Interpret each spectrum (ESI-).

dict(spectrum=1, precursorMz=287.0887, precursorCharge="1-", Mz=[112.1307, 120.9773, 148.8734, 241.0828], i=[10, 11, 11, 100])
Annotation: Ion formula C11H15N2O7-; adduct and structure open. RT 274 s. Energy setting: 35.
Peak formulas, by exact mass: 120.9773 = C2HO6-; 241.0828 = C10H13N2O5- (loss of CH2O2)

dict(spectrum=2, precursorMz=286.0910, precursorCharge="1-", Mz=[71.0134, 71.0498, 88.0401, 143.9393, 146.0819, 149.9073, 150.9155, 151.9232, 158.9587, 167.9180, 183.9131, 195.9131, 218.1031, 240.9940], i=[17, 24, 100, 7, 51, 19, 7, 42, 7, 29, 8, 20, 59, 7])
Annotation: pantothenic acid, CC(C)(CO)C(O)C(=O)NCCC(=O)O; C9H17NO5, [M-H+HCOONa]-. No standard was run. Class: Organooxygen compounds. This ion alone may not settle the call. RT 296 s. Energy setting: 35.
Peak formulas, by exact mass: 71.0134 = C3H3O2-; 71.0498 = C4H7O- (*C(C)(C)CO); 88.0401 = C3H6NO2-; 146.0819 = C6H12NO3- (*NC(=O)C(O)C(C)(C)CO); 218.1031 = C9H16NO5- (loss of CHNaO2)

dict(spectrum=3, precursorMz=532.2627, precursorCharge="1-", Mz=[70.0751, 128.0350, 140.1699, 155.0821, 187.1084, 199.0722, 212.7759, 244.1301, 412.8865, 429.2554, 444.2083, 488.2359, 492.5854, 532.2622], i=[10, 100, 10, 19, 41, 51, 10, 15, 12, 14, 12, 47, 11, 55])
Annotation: C22H38N5O10-; most likely C22H39N5O10 as [M-H]-. No structure assigned. RT 312 s. Energy setting: 35.
Peak formulas, by exact mass: 128.0350 = C5H6NO3-; 155.0821 = C7H11N2O2-; 187.1084 = C8H15N2O3-; 199.0722 = C8H11N2O4-; 244.1301 = C10H18N3O4-; 444.2083 = C18H30N5O8- (loss of C4H8O2); 488.2359 = C20H34N5O9- (loss of C2H4O); 532.2622 = C22H38N5O10- (precursor)

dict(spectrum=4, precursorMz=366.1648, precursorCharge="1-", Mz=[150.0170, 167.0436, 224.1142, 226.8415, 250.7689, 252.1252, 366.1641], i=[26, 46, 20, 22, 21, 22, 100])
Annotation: C15H25N3NaO6-; most likely C15H27N3O6 as [M+Na-2H]-. No structure assigned. This ion alone may not settle the call. RT 369 s. Energy setting: 35.
Peak formulas, by exact mass: 150.0170 = C5H5NNaO3-; 167.0436 = C5H8N2NaO3-; 224.1142 = C8H18NO6-; 366.1641 = C15H25N3NaO6- (precursor)

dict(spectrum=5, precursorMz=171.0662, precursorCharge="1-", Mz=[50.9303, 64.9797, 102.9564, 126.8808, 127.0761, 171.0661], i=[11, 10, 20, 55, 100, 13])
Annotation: C8H11O4-; most likely C8H12O4 as [M-H]-. No structure assigned. RT 476 s. Energy setting: 35.
Ranked candidates for C8H12O4 [M-H]-: 1,4-Cyclohexanedicarboxylic acid, O=C(O)C1CCC(C(=O)O)CC1: 20%; cyclohexane-1,1-dicarboxylic acid, O=C(O)C1(C(=O)O)CCCCC1: 7%; 1,2-Cyclohexanedicarboxylic acid, O=C(O)C1CCCCC1C(=O)O: 6%; 1,3-Cyclohexanedicarboxylic acid, O=C(O)C1CCCC(C(=O)O)C1: 5%; something else: 62%
Peak formulas, by exact mass: 127.0761 = C7H11O2- (loss of CO2); 171.0661 = C8H11O4- (precursor)

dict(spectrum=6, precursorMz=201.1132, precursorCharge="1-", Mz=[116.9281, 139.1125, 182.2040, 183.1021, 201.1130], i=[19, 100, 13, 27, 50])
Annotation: C10H17O4-; most likely C10H18O4 as [M-H]-. No structure assigned. RT 528 s. Energy setting: 35.
Peak formulas, by exact mass: 139.1125 = C9H15O- (loss of CH2O3); 183.1021 = C10H15O3- (loss of H2O); 201.1130 = C10H17O4- (precursor)

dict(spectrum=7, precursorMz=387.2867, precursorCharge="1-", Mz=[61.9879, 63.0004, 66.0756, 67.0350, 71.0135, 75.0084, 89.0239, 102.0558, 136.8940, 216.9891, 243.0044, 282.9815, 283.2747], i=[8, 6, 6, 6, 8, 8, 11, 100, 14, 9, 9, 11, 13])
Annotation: Ion formula C20H39N2O5-; adduct and structure open. RT 592 s. Energy setting: 35.
Ranked candidates for C19H38N2O3 [M+HCOO]-: Lauramidopropyl betaine, CCCCCCCCCCCC(=O)NCCC[N+](C)(C)CC(=O)[O-]: 17%; something else: 83%
Peak formulas, by exact mass: 71.0135 = C3H3O2-; 75.0084 = C2H3O3-; 89.0239 = C3H5O3-; 102.0558 = C4H8NO2-; 283.2747 = C17H35N2O-

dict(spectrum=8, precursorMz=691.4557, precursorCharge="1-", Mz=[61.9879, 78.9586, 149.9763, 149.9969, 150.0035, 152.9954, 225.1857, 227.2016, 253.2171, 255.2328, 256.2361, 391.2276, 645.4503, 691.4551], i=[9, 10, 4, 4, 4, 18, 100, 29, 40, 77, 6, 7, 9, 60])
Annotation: Lipid: PG 30:1 (C36H69O10P, [M-H]-). RT 607 s. Energy setting: 35.
Peak formulas, by exact mass: 78.9586 = O3P-; 152.9954 = C3H6O5P-; 225.1857 = C14H25O2-; 227.2016 = C14H27O2-; 253.2171 = C16H29O2-; 255.2328 = C16H31O2-; 645.4503 = C35H66O8P- (loss of CH2O2); 691.4551 = C36H68O10P- (precursor)

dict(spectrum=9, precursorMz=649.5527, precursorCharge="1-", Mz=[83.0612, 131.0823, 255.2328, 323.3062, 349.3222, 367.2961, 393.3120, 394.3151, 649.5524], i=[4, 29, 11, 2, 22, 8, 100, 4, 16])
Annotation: Ion formula C39H73N2O5-; adduct and structure open. RT 612 s. Energy setting: 35.
Peak formulas, by exact mass: 131.0823 = C5H11N2O2-; 255.2328 = C16H31O2-; 349.3222 = C22H41N2O-; 367.2961 = C21H39N2O3-; 393.3120 = C23H41N2O3-; 649.5524 = C39H73N2O5- (precursor)

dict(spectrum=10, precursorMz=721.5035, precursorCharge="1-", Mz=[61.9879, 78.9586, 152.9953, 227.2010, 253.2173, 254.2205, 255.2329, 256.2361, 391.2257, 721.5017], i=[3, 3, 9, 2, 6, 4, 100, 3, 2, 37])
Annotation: Fragments are those of a phosphatidylglycerol (or its isomer BMP). Mass fits PG 16:0_16:0, C38H75O10P, as [M-H]-. RT 614 s. Energy setting: 35.
Peak formulas, by exact mass: 152.9953 = C3H6O5P-; 253.2173 = C16H29O2-; 255.2329 = C16H31O2-; 721.5017 = C38H74O10P- (precursor)

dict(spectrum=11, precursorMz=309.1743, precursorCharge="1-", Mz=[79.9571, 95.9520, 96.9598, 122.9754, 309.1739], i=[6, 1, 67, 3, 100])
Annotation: Ion formula C14H29O5S-; adduct and structure open. Class: Organic sulfuric acids and derivatives. RT 633 s. Energy setting: 35.
Peak formulas, by exact mass: 96.9598 = HO4S-; 122.9754 = C2H3O4S-; 309.1739 = C14H29O5S- (precursor)

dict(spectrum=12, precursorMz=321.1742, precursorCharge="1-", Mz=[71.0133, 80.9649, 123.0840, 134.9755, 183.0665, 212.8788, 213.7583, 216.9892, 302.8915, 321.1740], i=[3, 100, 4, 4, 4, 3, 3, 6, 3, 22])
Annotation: Ion formula C15H29O5S-; adduct and structure open. RT 641 s. Energy setting: 35.
Peak formulas, by exact mass: 80.9649 = HO3S-; 321.1740 = C15H29O5S- (precursor)

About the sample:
Source: Vibrio cholerae
Instrument: Thermo Fusion Orbitrap
Material: bacterial cells
Method: rp neg
Strain: N16961 background
Genotype: wild type
Run details: sample source: Bacterial origin
Title: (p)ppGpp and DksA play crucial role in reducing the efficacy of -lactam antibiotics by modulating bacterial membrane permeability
